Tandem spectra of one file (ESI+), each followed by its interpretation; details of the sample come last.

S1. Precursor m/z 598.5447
mz: 598.536 RelativeIntensity: 25 ion: C36H72NO5+ precursor
mz: 581.506 RelativeIntensity: 5
mz: 563.502 RelativeIntensity: 100 ion: C36H67O4+
mz: 339.291 RelativeIntensity: 14 ion: C21H39O3+
mz: 327.288 RelativeIntensity: 8
mz: 325.271 RelativeIntensity: 16
mz: 313.273 RelativeIntensity: 20 ion: C19H37O3+
mz: 311.260 RelativeIntensity: 8 ion: C19H35O3+
mz: 299.259 RelativeIntensity: 14 ion: C18H35O3+
Assignment: Ion C36H72NO5+, likely [M+NH4]+ of C36H68O5; structure open. Class: Glycerolipids. Elutes at 7.8 min.

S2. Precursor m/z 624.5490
mz: 624.555 RelativeIntensity: 51 ion: C38H74NO5+ precursor
mz: 607.532 RelativeIntensity: 7 ion: C38H71O5+
mz: 606.602 RelativeIntensity: 9
mz: 589.517 RelativeIntensity: 100 ion: C38H69O4+
mz: 339.290 RelativeIntensity: 21 ion: C21H39O3+
mz: 337.273 RelativeIntensity: 30 ion: C21H37O3+
mz: 327.289 RelativeIntensity: 37 ion: C20H39O3+
mz: 325.274 RelativeIntensity: 18 ion: C20H37O3+
Assignment: Best ion formula, uncertain: C38H74NO5+. Elutes at 7.9 min.

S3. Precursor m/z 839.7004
mz: 839.690 RelativeIntensity: 100
mz: 821.688 RelativeIntensity: 2 ion: C49H94N2O5P+
mz: 780.559 RelativeIntensity: 8
mz: 656.565 RelativeIntensity: 4
mz: 634.582 RelativeIntensity: 1
mz: 195.036 RelativeIntensity: 25
mz: 184.073 RelativeIntensity: 20 ion: C5H15NO4P+
mz: 116.967 RelativeIntensity: 1
Assignment: Lipid SM 44:3;O2 (C49H95N2O6P, [M+H]+); chains and positions are not fixed. Elutes at 8.1 min.

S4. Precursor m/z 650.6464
mz: 650.643 RelativeIntensity: 100 ion: C42H84NO3+ precursor
mz: 632.631 RelativeIntensity: 98 ion: C42H82NO2+
mz: 615.529 RelativeIntensity: 4
mz: 614.623 RelativeIntensity: 6 ion: C42H80NO+
mz: 284.294 RelativeIntensity: 10 ion: C18H38NO+
mz: 266.285 RelativeIntensity: 4 ion: C18H36N+
Assignment: [M+H]+ of Cer 42:1;O2, C42H83NO3; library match, given at the level the spectrum supports. Only the total of carbons and double bonds is known. Elutes at 8.1 min.

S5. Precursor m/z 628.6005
mz: 628.601 RelativeIntensity: 100 ion: C42H78NO2+ precursor
mz: 610.591 RelativeIntensity: 10 ion: C42H76NO+
mz: 598.598 RelativeIntensity: 1 ion: C41H76NO+
mz: 598.578 RelativeIntensity: 1
mz: 593.552 RelativeIntensity: 3
mz: 593.531 RelativeIntensity: 4
mz: 342.306 RelativeIntensity: 3
mz: 341.305 RelativeIntensity: 5
mz: 340.291 RelativeIntensity: 1
mz: 329.297 RelativeIntensity: 2
mz: 328.294 RelativeIntensity: 2
mz: 287.240 RelativeIntensity: 1
mz: 282.281 RelativeIntensity: 4 ion: C18H36NO+
mz: 280.262 RelativeIntensity: 2 ion: C18H34NO+
mz: 264.270 RelativeIntensity: 22 ion: C18H34N+
mz: 262.254 RelativeIntensity: 21 ion: C18H32N+
mz: 252.271 RelativeIntensity: 3
mz: 250.256 RelativeIntensity: 2
Assignment: Ion formula C42H78NO2+; adduct and structure open. Elutes at 8.2 min.

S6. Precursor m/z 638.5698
mz: 638.569 RelativeIntensity: 20 ion: C39H76NO5+ precursor
mz: 621.545 RelativeIntensity: 9 ion: C39H73O5+
mz: 603.532 RelativeIntensity: 100 ion: C39H71O4+
mz: 341.305 RelativeIntensity: 55 ion: C21H41O3+
mz: 339.290 RelativeIntensity: 47 ion: C21H39O3+
mz: 337.274 RelativeIntensity: 46 ion: C21H37O3+
mz: 263.238 RelativeIntensity: 4 ion: C18H31O+
Assignment: Level 3: DG 36:2 | C39H72O5 | [M+NH4]+. Sum composition; the individual chains are not resolved. Elutes at 8.2 min.

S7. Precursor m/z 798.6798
mz: 798.678 RelativeIntensity: 27 ion: C47H92NO8+ precursor
mz: 780.668 RelativeIntensity: 100 ion: C47H90NO7+
mz: 636.628 RelativeIntensity: 10 ion: C41H82NO3+
mz: 618.617 RelativeIntensity: 61 ion: C41H80NO2+
mz: 600.608 RelativeIntensity: 21 ion: C41H78NO+
mz: 282.281 RelativeIntensity: 4 ion: C18H36NO+
mz: 264.270 RelativeIntensity: 24 ion: C18H34N+
Assignment: Ion formula C47H92NO8+; adduct and structure open. Class: Sphingolipids. Elutes at 8.2 min.

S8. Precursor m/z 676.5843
mz: 676.583 RelativeIntensity: 92 ion: C42H78NO5+ precursor
mz: 659.562 RelativeIntensity: 39 ion: C42H75O5+
mz: 658.650 RelativeIntensity: 44
mz: 641.547 RelativeIntensity: 26 ion: C42H73O4+
mz: 361.277 RelativeIntensity: 19
mz: 355.322 RelativeIntensity: 100 ion: C22H43O3+
mz: 287.238 RelativeIntensity: 18 ion: C20H31O+
mz: 269.227 RelativeIntensity: 9 ion: C20H29+
mz: 264.269 RelativeIntensity: 11 ion: C18H34N+
mz: 203.179 RelativeIntensity: 9 ion: C15H23+
Assignment: Lipid: DG 19:0_20:4 (C42H74O5, [M+NH4]+). Chain lengths come from the fragments; sn-positions and double-bond positions are open. Elutes at 8.4 min.

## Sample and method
Species: Mus musculus
Sample metadata: time: 36 weeks of age; strain: BTBR; treatment: high-fat diet (54% kcal lard); genotype: ob/+ heterozygote; method: QTOF positive mode; material: sciatic nerve
Data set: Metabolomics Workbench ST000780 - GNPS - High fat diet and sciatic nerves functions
